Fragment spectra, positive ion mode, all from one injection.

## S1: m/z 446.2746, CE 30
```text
[85.028,100] = C4H5O2+
[60.081,34] = C3H10N+
[81.070,24] = C6H9+
[121.101,19] = C9H13+
[93.070,18] = C7H9+
[95.085,18] = C7H11+
[119.086,17] = C9H11+
[67.054,14] = C5H7+
[107.085,13] = C8H11+
[109.101,12] = C8H13+
[144.102,12] = C7H14NO2+
[133.101,11] = C10H13+
[79.054,11] = C6H7+
[135.116,10] = C10H15+
```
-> Ion C22H40NO8+, likely [M+H]+ of C22H39NO8; structure open. Class: Fatty Acyls. Retention 1.8 min.

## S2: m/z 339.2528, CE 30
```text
[149.133,100] = C11H17+
[123.117,78] = C9H15+
[139.112,69] = C9H15O+
[109.101,68] = C8H13+
[121.101,63] = C9H13+
[137.132,62] = C10H17+
[137.057,61]
[247.884,61]
```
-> The ion is C20H35O4+. Retention 1.8 min.
Candidates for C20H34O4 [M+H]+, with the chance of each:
  17% Nuapapuin b, C=C1CCCC(C)(C)C1CCC1(C)CCC(C(C)C(=O)OC)OO1
  3% CC(C)=CCCC(C)=CCCC(C)=CCCCOC(=O)C(O)CO
  80% something else

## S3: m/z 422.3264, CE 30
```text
[422.327,100] = C25H44NO4+ precursor
[85.028,60] = C4H5O2+
[60.081,22] = C3H10N+
[81.070,15] = C6H9+
[109.101,14] = C8H13+
[95.085,14] = C7H11+
[88.112,11] = C5H14N+
[115.074,11] = C6H11O2+
[114.888,11]
[165.835,11]
[52.894,10]
```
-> The ion is C25H44NO4+. Retention 1.8 min.

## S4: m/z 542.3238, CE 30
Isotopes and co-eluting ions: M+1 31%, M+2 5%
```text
[184.073,100] = C5H15NO4P+
[104.107,57] = C5H14NO+
[542.323,13] = C28H49NO7P+ precursor
[86.096,6] = C5H12N+
[524.313,6] = C28H47NO6P+ loss of H2O
[124.999,2]
[258.110,2]
[60.081,2]
[185.077,1]
```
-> Lipid: LPC 20:5 (C28H48NO7P, [M+H]+). The chain is known only by its carbons and double bonds. Retention 1.8 min.

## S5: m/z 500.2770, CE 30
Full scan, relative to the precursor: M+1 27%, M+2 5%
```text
[359.258,100] = C23H35O3+
[93.070,17] = C7H9+
[131.085,17] = C10H11+
[95.085,16] = C7H11+
[119.085,15] = C9H11+
[129.055,15] = C6H9O3+
[81.070,13] = C6H9+
[91.054,13] = C7H7+
[107.085,12] = C8H11+
[67.054,12] = C5H7+
[133.101,12] = C10H13+
[79.054,12] = C6H7+
[201.164,11] = C15H21+
[121.101,11] = C9H13+
```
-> lysophosphatidylethanolamine; LPE 20:5; C25H42NO7P; [M+H]+. Double-bond position and branching are not determined. Retention 1.8 min.

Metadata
Source: Caenorhabditis elegans
MS platform: Thermo Orbitrap ID-X Tribrid
This injection: time: day 1 adult; medium: NGM plates with OP50, 51 mM NaCl; method: positive mode lipidomics, C18; material: whole worms (day 1 adults); genotype: wild type; chromatography: Reversed phase; Thermo Accucore Vanquish C18+ UHPLC (100 x 2.1mm, 1.5um)
Title: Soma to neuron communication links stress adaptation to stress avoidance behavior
